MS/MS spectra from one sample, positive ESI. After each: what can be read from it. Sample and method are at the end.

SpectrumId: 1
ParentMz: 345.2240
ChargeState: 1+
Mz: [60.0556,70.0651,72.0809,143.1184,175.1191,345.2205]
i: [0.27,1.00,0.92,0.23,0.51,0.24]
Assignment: C14H29N6O4+; most likely C14H28N6O4 as [M+H]+. No structure assigned. Class: Polypeptides. Elutes at 11.9 min. CE 50.
Peak assignments: 70.0651 C4H8N+; 72.0809 C4H10N+; 143.1184 C7H15N2O+; 175.1191 C6H15N4O2+; 345.2205 C14H29N6O4+ precursor
Candidates for C14H28N6O4 [M+H]+, with the chance of each: alanylvalylarginine, CC(N)C(=O)NC(C(=O)NC(CCCN=C(N)N)C(=O)O)C(C)C (0.13); Val-Ala-Arg, CC(NC(=O)C(N)C(C)C)C(=O)NC(CCCN=C(N)N)C(=O)O (0.04); none of these (0.83)

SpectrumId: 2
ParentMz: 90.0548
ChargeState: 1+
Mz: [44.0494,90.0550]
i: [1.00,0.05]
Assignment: Composition C3H8NO2+; not identified further. Elutes at 11.9 min. CE 50.
Peak assignments: 44.0494 C2H6N+; 90.0550 C3H8NO2+ precursor
Candidates for C3H7NO2 [M+H]+, with the chance of each: Alanine, CC(N)C(=O)O (0.05); beta-Alanine, NCCC(=O)O (0.04); Sarcosine, CNCC(=O)O (0.04); none of these (0.87)

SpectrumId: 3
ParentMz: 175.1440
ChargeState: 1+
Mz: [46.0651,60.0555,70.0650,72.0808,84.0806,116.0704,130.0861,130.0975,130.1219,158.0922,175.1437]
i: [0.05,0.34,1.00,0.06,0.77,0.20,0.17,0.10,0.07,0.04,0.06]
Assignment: Composition C8H19N2O2+; not identified further. Class: Carboxylic acids and derivatives. Elutes at 11.9 min. CE 50.
Peak assignments: 46.0651 C2H8N+; 70.0650 C4H8N+; 72.0808 C4H10N+; 84.0806 C5H10N+; 116.0704 C5H10NO2+; 130.0861 C6H12NO2+; 130.1219 C7H16NO+; 175.1437 C8H19N2O2+ precursor

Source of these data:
Organism: Escherichia coli
Mass spectrometer: Thermo Orbitrap Exploris 240
Time: 2 h
Dose: 4x MIC
Material: culture supernatant
Strain: clinical isolate
Title: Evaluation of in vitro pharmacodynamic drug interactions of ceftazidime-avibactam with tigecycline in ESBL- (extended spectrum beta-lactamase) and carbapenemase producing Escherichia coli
